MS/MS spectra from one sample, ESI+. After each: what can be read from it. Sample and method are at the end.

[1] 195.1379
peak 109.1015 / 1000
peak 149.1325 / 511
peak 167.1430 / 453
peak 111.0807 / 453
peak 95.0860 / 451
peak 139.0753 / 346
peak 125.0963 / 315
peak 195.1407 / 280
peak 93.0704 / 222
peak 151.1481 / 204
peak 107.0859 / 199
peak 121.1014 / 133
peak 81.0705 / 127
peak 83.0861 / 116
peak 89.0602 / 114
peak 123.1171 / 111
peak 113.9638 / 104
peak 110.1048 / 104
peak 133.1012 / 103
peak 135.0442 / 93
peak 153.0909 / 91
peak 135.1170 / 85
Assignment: Ion C12H19O2+, likely [M+H]+ of C12H18O2; structure open. Observed at 4.7 min.
Peaks: m/z 81.0705 C6H9+ | m/z 83.0861 C6H11+ | m/z 93.0704 C7H9+ | m/z 95.0860 C7H11+ | m/z 107.0859 C8H11+ (C4H8O2 lost) | m/z 109.1015 C8H13+ (C4H6O2 lost) | m/z 111.0807 C7H11O+ (C5H8O lost) | m/z 121.1014 C9H13+ (C3H6O2 lost) | m/z 123.1171 C9H15+ (C3H4O2 lost) | m/z 135.1170 C10H15+ (C2H4O2 lost) | m/z 139.0753 C8H11O2+ (C4H8 lost) | m/z 149.1325 C11H17+ (CH2O2 lost) | m/z 151.1481 C11H19+ (CO2 lost) | m/z 153.0909 C9H13O2+ (C3H6 lost) | m/z 167.1430 C11H19O+ (CO lost)

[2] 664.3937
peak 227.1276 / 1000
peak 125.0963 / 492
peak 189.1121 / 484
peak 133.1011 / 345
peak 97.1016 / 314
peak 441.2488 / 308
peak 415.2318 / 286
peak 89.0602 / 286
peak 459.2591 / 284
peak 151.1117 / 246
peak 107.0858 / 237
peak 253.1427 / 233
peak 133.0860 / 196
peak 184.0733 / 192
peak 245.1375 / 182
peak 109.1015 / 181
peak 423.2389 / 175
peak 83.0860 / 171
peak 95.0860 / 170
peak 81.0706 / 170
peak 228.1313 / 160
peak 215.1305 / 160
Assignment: Ion C32H58NO13+, likely [M+NH4]+ of C32H54O13; structure open. Observed at 4.7 min.
Peaks: m/z 81.0706 C6H9+ | m/z 83.0860 C6H11+ | m/z 89.0602 C4H9O2+ | m/z 95.0860 C7H11+ | m/z 97.1016 C7H13+ | m/z 107.0858 C8H11+ | m/z 109.1015 C8H13+ | m/z 151.1117 C10H15O+ | m/z 184.0733 C9H12O4+• | m/z 189.1121 C9H17O4+ | m/z 215.1305 C14H17NO+• | m/z 227.1276 C12H19O4+ | m/z 245.1375 C12H21O5+ | m/z 253.1427 C14H21O4+ | m/z 415.2318 C21H35O8+ | m/z 441.2488 C23H37O8+ | m/z 459.2591 C23H39O9+

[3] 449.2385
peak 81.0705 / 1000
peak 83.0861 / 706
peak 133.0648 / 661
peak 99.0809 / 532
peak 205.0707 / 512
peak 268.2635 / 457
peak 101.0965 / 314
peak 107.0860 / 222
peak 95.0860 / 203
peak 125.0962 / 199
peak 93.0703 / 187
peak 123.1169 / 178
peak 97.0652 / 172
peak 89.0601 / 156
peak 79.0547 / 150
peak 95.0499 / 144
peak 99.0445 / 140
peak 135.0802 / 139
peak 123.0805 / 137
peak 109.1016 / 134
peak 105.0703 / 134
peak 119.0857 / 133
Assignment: Best ion formula, uncertain: C21H37O10+. Another ion of the same compound would help confirm this. Observed at 4.8 min.
Peaks: m/z 79.0547 C6H7+ | m/z 81.0705 C6H9+ | m/z 83.0861 C6H11+ | m/z 89.0601 C4H9O2+ | m/z 93.0703 C7H9+ | m/z 95.0499 C6H7O+ | m/z 95.0860 C7H11+ | m/z 97.0652 C6H9O+ | m/z 99.0445 C5H7O2+ | m/z 99.0809 C6H11O+ | m/z 101.0965 C6H13O+ | m/z 105.0703 C8H9+ | m/z 107.0860 C8H11+ | m/z 109.1016 C8H13+ | m/z 119.0857 C9H11+ | m/z 123.1169 C9H15+ | m/z 133.0648 C9H9O+ | m/z 205.0707 C8H13O6+

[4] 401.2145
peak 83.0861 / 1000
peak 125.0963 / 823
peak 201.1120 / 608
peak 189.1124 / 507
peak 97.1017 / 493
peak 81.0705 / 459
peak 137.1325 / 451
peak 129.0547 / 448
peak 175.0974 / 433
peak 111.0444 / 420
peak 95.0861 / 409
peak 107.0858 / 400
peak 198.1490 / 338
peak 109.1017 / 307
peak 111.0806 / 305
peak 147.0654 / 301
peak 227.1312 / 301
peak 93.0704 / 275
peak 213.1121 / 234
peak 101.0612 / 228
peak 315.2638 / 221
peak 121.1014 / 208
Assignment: Ion formula C20H33O8+; adduct and structure open. Observed at 4.8 min.
Peaks: m/z 81.0705 C6H9+ | m/z 83.0861 C6H11+ | m/z 93.0704 C7H9+ | m/z 95.0861 C7H11+ | m/z 97.1017 C7H13+ | m/z 107.0858 C8H11+ | m/z 109.1017 C8H13+ | m/z 111.0444 C6H7O2+ | m/z 111.0806 C7H11O+ | m/z 121.1014 C9H13+ | m/z 129.0547 C6H9O3+ | m/z 137.1325 C10H17+ | m/z 147.0654 C6H11O4+ | m/z 175.0974 C8H15O4+ | m/z 189.1124 C9H17O4+ | m/z 201.1120 C10H17O4+ | m/z 213.1121 C11H17O4+

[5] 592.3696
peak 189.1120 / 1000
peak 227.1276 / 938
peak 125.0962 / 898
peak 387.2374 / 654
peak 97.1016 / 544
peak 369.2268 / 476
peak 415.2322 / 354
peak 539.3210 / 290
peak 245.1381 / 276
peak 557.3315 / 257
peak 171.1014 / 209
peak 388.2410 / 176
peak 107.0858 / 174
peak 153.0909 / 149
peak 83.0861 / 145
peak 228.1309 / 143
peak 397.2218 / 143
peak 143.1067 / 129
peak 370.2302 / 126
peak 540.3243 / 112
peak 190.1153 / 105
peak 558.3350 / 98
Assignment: Ion C29H54NO11+, likely [M+NH4]+ of C29H50O11; structure open. Observed at 4.8 min.
Peaks: m/z 83.0861 C6H11+ | m/z 97.1016 C7H13+ | m/z 107.0858 C8H11+ | m/z 143.1067 C8H15O2+ | m/z 153.0909 C9H13O2+ | m/z 171.1014 C9H15O3+ | m/z 189.1120 C9H17O4+ | m/z 227.1276 C12H19O4+ | m/z 245.1381 C12H21O5+ | m/z 369.2268 C20H33O6+ | m/z 387.2374 C20H35O7+ | m/z 415.2322 C21H35O8+ | m/z 539.3210 C29H47O9+ (2 H2O + NH3 lost) | m/z 557.3315 C29H49O10+ (H2O + NH3 lost)

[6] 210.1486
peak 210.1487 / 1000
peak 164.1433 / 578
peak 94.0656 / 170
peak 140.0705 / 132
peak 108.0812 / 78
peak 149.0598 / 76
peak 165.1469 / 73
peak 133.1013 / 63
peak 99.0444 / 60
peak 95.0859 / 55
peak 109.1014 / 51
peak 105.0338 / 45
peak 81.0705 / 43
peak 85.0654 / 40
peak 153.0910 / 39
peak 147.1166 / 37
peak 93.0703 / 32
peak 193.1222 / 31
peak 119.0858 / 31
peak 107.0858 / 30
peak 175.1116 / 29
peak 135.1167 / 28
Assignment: Ion formula C12H20NO2+; adduct and structure open. Observed at 4.8 min.
Peaks: m/z 81.0705 C6H9+ | m/z 85.0654 C5H9O+ | m/z 93.0703 C7H9+ | m/z 94.0656 C6H8N+ | m/z 95.0859 C7H11+ | m/z 99.0444 C5H7O2+ | m/z 105.0338 C7H5O+ | m/z 107.0858 C8H11+ | m/z 108.0812 C7H10N+ | m/z 109.1014 C8H13+ | m/z 119.0858 C9H11+ (C3H9NO2 lost) | m/z 135.1167 C10H15+ (C2H5NO2 lost) | m/z 140.0705 C7H10NO2+ (C5H10 lost) | m/z 147.1166 C11H15+ (CH5NO2 lost) | m/z 153.0910 C9H13O2+ (C3H7N lost) | m/z 164.1433 C11H18N+ (CH2O2 lost) | m/z 175.1116 C12H15O+ (H2O + NH3 lost) | m/z 193.1222 C12H17O2+ (NH3 lost) | m/z 210.1487 precursor

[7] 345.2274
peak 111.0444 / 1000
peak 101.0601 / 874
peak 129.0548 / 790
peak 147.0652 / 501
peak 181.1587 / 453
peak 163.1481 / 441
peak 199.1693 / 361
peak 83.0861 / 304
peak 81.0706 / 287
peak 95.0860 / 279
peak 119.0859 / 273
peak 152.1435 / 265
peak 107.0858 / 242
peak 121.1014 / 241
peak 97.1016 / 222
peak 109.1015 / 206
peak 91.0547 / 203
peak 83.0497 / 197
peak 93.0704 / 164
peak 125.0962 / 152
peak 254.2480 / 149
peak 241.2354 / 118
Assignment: Ion C18H33O6+, likely [M+H]+ of C18H32O6; structure open. Observed at 4.9 min.
Peaks: m/z 81.0706 C6H9+ | m/z 83.0497 C5H7O+ | m/z 83.0861 C6H11+ | m/z 91.0547 C7H7+ | m/z 93.0704 C7H9+ | m/z 95.0860 C7H11+ | m/z 97.1016 C7H13+ | m/z 101.0601 C5H9O2+ | m/z 107.0858 C8H11+ | m/z 109.1015 C8H13+ | m/z 111.0444 C6H7O2+ | m/z 119.0859 C9H11+ | m/z 121.1014 C9H13+ | m/z 129.0548 C6H9O3+ | m/z 147.0652 C6H11O4+ | m/z 163.1481 C12H19+ | m/z 181.1587 C12H21O+ | m/z 199.1693 C12H23O2+
Possible structures for C18H32O6 [M+H]+ (probability): O=C(O)CCCCCCCCCCCOC(=O)CCCCC(=O)O (in silico): 12% | something else: 88%

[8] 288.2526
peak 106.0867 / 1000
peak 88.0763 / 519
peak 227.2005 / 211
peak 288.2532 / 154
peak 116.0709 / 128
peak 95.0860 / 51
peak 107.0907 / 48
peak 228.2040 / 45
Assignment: C16H33NO3, [M+H]+: Lauryl diethanolamide or an isomer (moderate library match). CCCCCCCCCCCC(=O)N(CCO)CCO Branching and double-bond position are not determined by this spectrum. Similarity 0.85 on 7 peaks. Observed at 4.9 min.
Peaks: m/z 88.0763 C4H10NO+ | m/z 95.0860 C7H11+ | m/z 106.0867 C4H12NO2+ | m/z 227.2005 C14H27O2+ (C2H7NO lost) | m/z 288.2532 precursor

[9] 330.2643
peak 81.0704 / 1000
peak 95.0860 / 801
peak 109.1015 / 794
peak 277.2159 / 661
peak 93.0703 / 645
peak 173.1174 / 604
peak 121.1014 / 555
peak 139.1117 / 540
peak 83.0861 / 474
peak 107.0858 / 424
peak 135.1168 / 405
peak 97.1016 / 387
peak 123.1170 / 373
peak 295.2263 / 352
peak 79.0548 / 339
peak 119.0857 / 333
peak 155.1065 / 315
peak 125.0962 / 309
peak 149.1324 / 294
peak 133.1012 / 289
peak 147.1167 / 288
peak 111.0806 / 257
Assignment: Ion C18H36NO4+, likely [M+NH4]+ of C18H32O4; structure open. Observed at 4.9 min.
Peaks: m/z 79.0548 C6H7+ | m/z 81.0704 C6H9+ | m/z 83.0861 C6H11+ | m/z 93.0703 C7H9+ | m/z 95.0860 C7H11+ | m/z 97.1016 C7H13+ | m/z 107.0858 C8H11+ | m/z 109.1015 C8H13+ | m/z 111.0806 C7H11O+ | m/z 119.0857 C9H11+ | m/z 121.1014 C9H13+ | m/z 123.1170 C9H15+ | m/z 135.1168 C10H15+ | m/z 139.1117 C9H15O+ | m/z 147.1167 C11H15+ | m/z 149.1324 C11H17+ | m/z 155.1065 C9H15O2+ | m/z 173.1174 C9H17O3+ | m/z 277.2159 C18H29O2+ (2 H2O + NH3 lost) | m/z 295.2263 C18H31O3+ (H2O + NH3 lost)

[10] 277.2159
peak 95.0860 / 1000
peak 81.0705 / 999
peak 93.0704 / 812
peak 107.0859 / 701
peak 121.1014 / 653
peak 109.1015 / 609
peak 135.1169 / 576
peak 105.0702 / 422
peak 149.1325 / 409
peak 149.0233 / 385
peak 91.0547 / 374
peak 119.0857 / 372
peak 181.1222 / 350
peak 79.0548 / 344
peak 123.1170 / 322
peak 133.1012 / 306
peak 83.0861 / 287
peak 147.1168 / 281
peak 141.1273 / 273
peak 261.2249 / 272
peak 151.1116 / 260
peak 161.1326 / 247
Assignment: Level 3: C18H28O2 | [M+H]+ | FA 18:4 or isomer. May be an in-source fragment of scan 9. Observed at 4.9 min.
Peaks: m/z 79.0548 C6H7+ | m/z 81.0705 C6H9+ | m/z 83.0861 C6H11+ | m/z 91.0547 C7H7+ | m/z 93.0704 C7H9+ | m/z 95.0860 C7H11+ | m/z 105.0702 C8H9+ | m/z 107.0859 C8H11+ | m/z 109.1015 C8H13+ | m/z 119.0857 C9H11+ | m/z 121.1014 C9H13+ | m/z 123.1170 C9H15+ | m/z 135.1169 C10H15+ | m/z 147.1168 C11H15+ | m/z 149.1325 C11H17+ | m/z 151.1116 C10H15O+ | m/z 161.1326 C12H17+

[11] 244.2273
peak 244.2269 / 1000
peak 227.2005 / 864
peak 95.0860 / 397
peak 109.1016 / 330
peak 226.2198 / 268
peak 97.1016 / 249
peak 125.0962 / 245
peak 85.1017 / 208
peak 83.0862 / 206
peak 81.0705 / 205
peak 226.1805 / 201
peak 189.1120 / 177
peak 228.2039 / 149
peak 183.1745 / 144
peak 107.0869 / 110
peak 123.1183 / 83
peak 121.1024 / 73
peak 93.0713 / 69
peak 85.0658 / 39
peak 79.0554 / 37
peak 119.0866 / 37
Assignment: Ion formula C14H30NO2+; adduct and structure open. Likely class: Organonitrogen compounds. Observed at 5.0 min.
Peaks: m/z 81.0705 C6H9+ | m/z 83.0862 C6H11+ | m/z 85.0658 C5H9O+ | m/z 85.1017 C6H13+ | m/z 95.0860 C7H11+ | m/z 97.1016 C7H13+ | m/z 109.1016 C8H13+ | m/z 119.0866 C9H11+ | m/z 183.1745 C12H23O+ (C2H7NO lost) | m/z 227.2005 C14H27O2+ (NH3 lost) | m/z 244.2269 precursor

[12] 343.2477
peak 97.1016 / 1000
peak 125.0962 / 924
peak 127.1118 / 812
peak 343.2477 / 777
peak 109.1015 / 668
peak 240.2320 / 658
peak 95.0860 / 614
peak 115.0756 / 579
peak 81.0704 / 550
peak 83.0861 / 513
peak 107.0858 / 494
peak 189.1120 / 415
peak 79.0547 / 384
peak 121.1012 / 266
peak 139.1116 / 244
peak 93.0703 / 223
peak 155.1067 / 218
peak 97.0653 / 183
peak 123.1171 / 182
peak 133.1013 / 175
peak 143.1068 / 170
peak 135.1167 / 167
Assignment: Ion formula C19H35O5+; adduct and structure open. Observed at 5.0 min.
Peaks: m/z 79.0547 C6H7+ | m/z 81.0704 C6H9+ | m/z 83.0861 C6H11+ | m/z 93.0703 C7H9+ | m/z 95.0860 C7H11+ | m/z 97.0653 C6H9O+ | m/z 97.1016 C7H13+ | m/z 107.0858 C8H11+ | m/z 109.1015 C8H13+ | m/z 115.0756 C6H11O2+ | m/z 121.1012 C9H13+ | m/z 123.1171 C9H15+ | m/z 127.1118 C8H15O+ | m/z 135.1167 C10H15+ | m/z 139.1116 C9H15O+ | m/z 143.1068 C8H15O2+ | m/z 155.1067 C9H15O2+ | m/z 189.1120 C9H17O4+ | m/z 343.2477 precursor

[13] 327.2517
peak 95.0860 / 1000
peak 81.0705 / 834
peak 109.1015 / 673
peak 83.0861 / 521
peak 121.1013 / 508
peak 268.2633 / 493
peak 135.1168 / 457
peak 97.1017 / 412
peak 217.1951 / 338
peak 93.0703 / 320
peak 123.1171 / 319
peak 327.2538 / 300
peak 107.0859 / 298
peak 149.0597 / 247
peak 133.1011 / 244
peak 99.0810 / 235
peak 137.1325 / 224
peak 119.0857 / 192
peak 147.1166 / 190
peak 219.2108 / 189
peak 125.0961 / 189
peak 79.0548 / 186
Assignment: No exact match. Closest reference: MG 18:2 ([M+H]+ 355.2843), shifted by -28.0313 (-C2H4). Ion C19H35O4+, neutral C19H34O4. The formula is firmer than the structure. Observed at 5.0 min.
Peaks: m/z 79.0548 C6H7+ | m/z 81.0705 C6H9+ | m/z 83.0861 C6H11+ | m/z 93.0703 C7H9+ | m/z 95.0860 C7H11+ | m/z 97.1017 C7H13+ | m/z 99.0810 C6H11O+ | m/z 107.0859 C8H11+ | m/z 109.1015 C8H13+ | m/z 119.0857 C9H11+ | m/z 121.1013 C9H13+ | m/z 123.1171 C9H15+ | m/z 135.1168 C10H15+ | m/z 137.1325 C10H17+ | m/z 147.1166 C11H15+ | m/z 217.1951 C16H25+ | m/z 327.2538 precursor

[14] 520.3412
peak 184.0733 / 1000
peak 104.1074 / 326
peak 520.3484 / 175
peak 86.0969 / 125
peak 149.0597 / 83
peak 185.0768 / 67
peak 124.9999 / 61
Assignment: lysophosphatidylcholine; LPC 18:2; C26H50NO7P; [M+H]+. Observed at 5.1 min.
Peaks: m/z 86.0969 C5H12N+ | m/z 104.1074 C5H14NO+ | m/z 124.9999 C2H6O4P+ | m/z 149.0597 C9H9O2+ | m/z 184.0733 C5H15NO4P+

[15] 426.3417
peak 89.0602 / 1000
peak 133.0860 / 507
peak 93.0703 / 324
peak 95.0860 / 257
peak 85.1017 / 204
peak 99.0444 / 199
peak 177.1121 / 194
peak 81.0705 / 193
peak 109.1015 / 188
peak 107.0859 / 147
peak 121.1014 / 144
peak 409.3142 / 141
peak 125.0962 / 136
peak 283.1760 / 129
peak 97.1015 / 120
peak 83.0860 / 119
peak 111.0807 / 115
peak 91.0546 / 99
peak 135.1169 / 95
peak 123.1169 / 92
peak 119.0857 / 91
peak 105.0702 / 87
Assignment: Ion C21H48NO7+, likely [M+NH4]+ of C21H44O7; structure open. Observed at 5.1 min.
Peaks: m/z 81.0705 C6H9+ | m/z 83.0860 C6H11+ | m/z 85.1017 C6H13+ | m/z 89.0602 C4H9O2+ | m/z 91.0546 C7H7+ | m/z 93.0703 C7H9+ | m/z 95.0860 C7H11+ | m/z 97.1015 C7H13+ | m/z 99.0444 C5H7O2+ | m/z 105.0702 C8H9+ | m/z 107.0859 C8H11+ | m/z 109.1015 C8H13+ | m/z 111.0807 C7H11O+ | m/z 119.0857 C9H11+ | m/z 121.1014 C9H13+ | m/z 123.1169 C9H15+ | m/z 135.1169 C10H15+ | m/z 177.1121 C8H17O4+ | m/z 283.1760 C12H27O7+
Possible structures for C21H44O7 [M+NH4]+ (probability): CCCCCCCCCOCCOCCOCCOCCOCCOCCO: 49% | something else: 51%

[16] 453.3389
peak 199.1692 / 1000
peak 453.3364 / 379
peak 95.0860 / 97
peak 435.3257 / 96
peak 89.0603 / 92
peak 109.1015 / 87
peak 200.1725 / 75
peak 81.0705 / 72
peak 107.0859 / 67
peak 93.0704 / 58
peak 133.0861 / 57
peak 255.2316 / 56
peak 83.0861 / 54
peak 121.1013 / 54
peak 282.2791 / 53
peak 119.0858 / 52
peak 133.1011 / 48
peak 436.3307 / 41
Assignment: Ion formula C30H45O3+; adduct and structure open. Observed at 5.1 min.
Peaks: m/z 81.0705 C6H9+ | m/z 83.0861 C6H11+ | m/z 93.0704 C7H9+ | m/z 95.0860 C7H11+ | m/z 107.0859 C8H11+ | m/z 109.1015 C8H13+ | m/z 119.0858 C9H11+ | m/z 121.1013 C9H13+ | m/z 199.1692 C12H23O2+ | m/z 255.2316 C16H31O2+ | m/z 435.3257 C30H43O2+ (H2O lost) | m/z 453.3364 precursor

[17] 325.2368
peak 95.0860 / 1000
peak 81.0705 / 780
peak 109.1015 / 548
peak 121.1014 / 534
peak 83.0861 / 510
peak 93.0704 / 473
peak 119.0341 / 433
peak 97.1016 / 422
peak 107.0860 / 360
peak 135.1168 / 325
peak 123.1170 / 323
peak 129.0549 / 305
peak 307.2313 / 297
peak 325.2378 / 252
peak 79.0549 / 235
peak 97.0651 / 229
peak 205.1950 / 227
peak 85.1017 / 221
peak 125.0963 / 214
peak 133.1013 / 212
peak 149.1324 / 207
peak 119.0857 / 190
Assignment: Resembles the [M+H]+ spectrum of FA 18:2;O (m/z 297.2424); the precursor differs by +CO. So [M+H]+ of C19H32O4. The link is tentative. Observed at 5.1 min.
Peaks: m/z 79.0549 C6H7+ | m/z 81.0705 C6H9+ | m/z 83.0861 C6H11+ | m/z 85.1017 C6H13+ | m/z 93.0704 C7H9+ | m/z 95.0860 C7H11+ | m/z 97.0651 C6H9O+ | m/z 97.1016 C7H13+ | m/z 107.0860 C8H11+ | m/z 109.1015 C8H13+ | m/z 119.0857 C9H11+ | m/z 121.1014 C9H13+ | m/z 123.1170 C9H15+ | m/z 135.1168 C10H15+ | m/z 149.1324 C11H17+ | m/z 325.2378 precursor

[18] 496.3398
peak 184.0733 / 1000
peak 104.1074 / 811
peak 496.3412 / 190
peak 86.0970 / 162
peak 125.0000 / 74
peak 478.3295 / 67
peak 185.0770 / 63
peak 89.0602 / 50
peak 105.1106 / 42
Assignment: Lipid: LPC 16:0 (C24H50NO7P, [M+H]+). Observed at 5.2 min.
Peaks: m/z 86.0970 C5H12N+ | m/z 104.1074 C5H14NO+ | m/z 125.0000 C2H6O4P+ | m/z 184.0733 C5H15NO4P+ | m/z 478.3295 C24H49NO6P+ (H2O lost) | m/z 496.3412 precursor

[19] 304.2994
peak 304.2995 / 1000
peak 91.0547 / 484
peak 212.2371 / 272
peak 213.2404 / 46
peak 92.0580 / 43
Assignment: Benzododecinium, CCCCCCCCCCCC[N+](C)(C)Cc1ccccc1 or a close isomer (C21H38N, [M]+). Observed at 5.2 min.
Peaks: m/z 91.0547 C7H7+ | m/z 212.2371 C14H30N+ (C7H8 lost) | m/z 304.2995 precursor
Possible structures for C21H38N [M]+ (probability): Benzododecinium, CCCCCCCCCCCC[N+](C)(C)Cc1ccccc1: 97% | something else: 3%

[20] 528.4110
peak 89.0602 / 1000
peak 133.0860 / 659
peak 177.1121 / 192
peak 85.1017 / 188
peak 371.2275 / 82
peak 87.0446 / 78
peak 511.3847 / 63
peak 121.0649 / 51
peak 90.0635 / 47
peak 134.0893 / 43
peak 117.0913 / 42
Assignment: Ion C26H58NO9+, likely [M+NH4]+ of C26H54O9; structure open. Likely class: Organooxygen compounds. Observed at 5.2 min.
Peaks: m/z 85.1017 C6H13+ | m/z 87.0446 C4H7O2+ | m/z 89.0602 C4H9O2+ | m/z 117.0913 C6H13O2+ | m/z 121.0649 C8H9O+ | m/z 177.1121 C8H17O4+ | m/z 371.2275 C16H35O9+ | m/z 511.3847 C26H55O9+ (NH3 lost)
Possible structures for C26H54O9 [M+NH4]+ (probability): CCCCCCCCCCOCCOCCOCCOCCOCCOCCOCCOCCO: 46% | CC(C)CCCCCCCOCCOCCOCCOCCOCCOCCOCCOCCO: 5% | something else: 49%

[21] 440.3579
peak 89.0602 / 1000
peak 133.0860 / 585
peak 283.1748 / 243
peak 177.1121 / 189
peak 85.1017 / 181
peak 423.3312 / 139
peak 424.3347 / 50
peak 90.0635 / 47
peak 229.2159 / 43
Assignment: Ion C22H50NO7+, likely [M+NH4]+ of C22H46O7; structure open. Observed at 5.2 min.
Peaks: m/z 85.1017 C6H13+ | m/z 89.0602 C4H9O2+ | m/z 177.1121 C8H17O4+ | m/z 229.2159 C14H29O2+ | m/z 283.1748 C12H27O7+ | m/z 423.3312 C22H47O7+ (NH3 lost)
Possible structures for C22H46O7 [M+NH4]+ (probability): CCCCCCCCCCOCCOCCOCCOCCOCCOCCO: 45% | CC(C)CCCCCCCOCCOCCOCCOCCOCCOCCO: 6% | something else: 49%

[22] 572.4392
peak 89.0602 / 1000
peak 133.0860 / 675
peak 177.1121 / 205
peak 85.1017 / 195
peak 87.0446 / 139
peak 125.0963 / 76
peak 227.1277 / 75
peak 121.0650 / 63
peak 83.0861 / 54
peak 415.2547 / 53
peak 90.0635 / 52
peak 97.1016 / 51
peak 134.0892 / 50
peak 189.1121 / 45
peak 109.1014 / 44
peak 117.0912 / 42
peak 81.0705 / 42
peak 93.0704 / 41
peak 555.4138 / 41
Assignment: Ion C28H62NO10+, likely [M+NH4]+ of C28H58O10; structure open. Observed at 5.3 min.
Peaks: m/z 81.0705 C6H9+ | m/z 83.0861 C6H11+ | m/z 85.1017 C6H13+ | m/z 87.0446 C4H7O2+ | m/z 89.0602 C4H9O2+ | m/z 93.0704 C7H9+ | m/z 97.1016 C7H13+ | m/z 109.1014 C8H13+ | m/z 117.0912 C6H13O2+ | m/z 121.0650 C8H9O+ | m/z 177.1121 C8H17O4+ | m/z 189.1121 C9H17O4+ | m/z 227.1277 C12H19O4+ | m/z 415.2547 C18H39O10+
Possible structures for C28H58O10 [M+NH4]+ (probability): CCCCCCCCCCOCCOCCOCCOCCOCCOCCOCCOCCOCCO: 46% | CC(C)CCCCCCCOCCOCCOCCOCCOCCOCCOCCOCCOCCO: 5% | something else: 49%

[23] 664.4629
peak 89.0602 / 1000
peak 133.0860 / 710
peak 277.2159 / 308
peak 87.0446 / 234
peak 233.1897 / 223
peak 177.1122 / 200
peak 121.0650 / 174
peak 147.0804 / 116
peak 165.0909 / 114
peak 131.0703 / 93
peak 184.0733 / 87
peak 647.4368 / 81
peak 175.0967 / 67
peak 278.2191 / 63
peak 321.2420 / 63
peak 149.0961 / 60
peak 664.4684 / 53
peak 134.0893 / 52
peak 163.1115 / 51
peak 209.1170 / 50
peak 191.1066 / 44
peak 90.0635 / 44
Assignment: Ion C34H66NO11+, likely [M+NH4]+ of C34H62O11; structure open. Observed at 5.3 min.
Peaks: m/z 87.0446 C4H7O2+ | m/z 89.0602 C4H9O2+ | m/z 121.0650 C8H9O+ | m/z 131.0703 C6H11O3+ | m/z 147.0804 C10H11O+ | m/z 149.0961 C10H13O+ | m/z 163.1115 C11H15O+ | m/z 165.0909 C10H13O2+ | m/z 175.0967 C8H15O4+ | m/z 177.1122 C8H17O4+ | m/z 191.1066 C12H15O2+ | m/z 209.1170 C12H17O3+ | m/z 233.1897 C16H25O+ | m/z 277.2159 C18H29O2+ | m/z 321.2420 C20H33O3+ | m/z 647.4368 C34H63O11+ (NH3 lost) | m/z 664.4684 precursor
Possible structures for C34H62O11 [M+NH4]+ (probability): Oxtoxynol-10, CC(C)(C)CC(C)(C)c1ccc(OCCOCCOCCOCCOCCOCCOCCOCCOCCOCCO)cc1: 48% | CCCCCCCCc1ccc(OCCOCCOCCOCCOCCOCCOCCOCCOCCOCCO)cc1: 10% | something else: 42%

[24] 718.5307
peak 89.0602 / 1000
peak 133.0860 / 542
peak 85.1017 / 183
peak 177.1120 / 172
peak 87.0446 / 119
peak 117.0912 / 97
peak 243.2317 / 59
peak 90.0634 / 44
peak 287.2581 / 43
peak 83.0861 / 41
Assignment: Ion C35H76NO13+, likely [M+NH4]+ of C35H72O13; structure open. Observed at 5.3 min.
Peaks: m/z 83.0861 C6H11+ | m/z 85.1017 C6H13+ | m/z 87.0446 C4H7O2+ | m/z 89.0602 C4H9O2+ | m/z 117.0912 C6H13O2+ | m/z 177.1120 C8H17O4+ | m/z 243.2317 C15H31O2+ | m/z 287.2581 C17H35O3+
Possible structures for C35H72O13 [M+NH4]+ (probability): CCCCCCCCCCCOCCOCCOCCOCCOCCOCCOCCOCCOCCOCCOCCOCCO: 48% | something else: 52%

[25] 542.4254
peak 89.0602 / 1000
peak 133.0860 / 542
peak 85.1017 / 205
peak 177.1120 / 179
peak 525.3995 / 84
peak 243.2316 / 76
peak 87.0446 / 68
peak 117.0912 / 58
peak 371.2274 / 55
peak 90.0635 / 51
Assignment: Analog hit: Polidocanol | CCCCCCCCCCCCOCCOCCOCCOCCOCCOCCOCCOCCOCCO | [M+NH4]+ | delta -58.0419 | -C3H6O. So [M+NH4]+ of C27H56O9. The link is tentative. Observed at 5.4 min.
Peaks: m/z 85.1017 C6H13+ | m/z 87.0446 C4H7O2+ | m/z 89.0602 C4H9O2+ | m/z 117.0912 C6H13O2+ | m/z 177.1120 C8H17O4+ | m/z 243.2316 C15H31O2+ | m/z 371.2274 C16H35O9+ | m/z 525.3995 C27H57O9+ (NH3 lost)

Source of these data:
Source given for the study: environmental samples
Mass spectrometer: Q Exactive
Preparation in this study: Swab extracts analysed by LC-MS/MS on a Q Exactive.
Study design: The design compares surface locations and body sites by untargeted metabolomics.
Area: Driver
Material: car surface swab
Dataset: MS Human habitat Group 3
MassIVE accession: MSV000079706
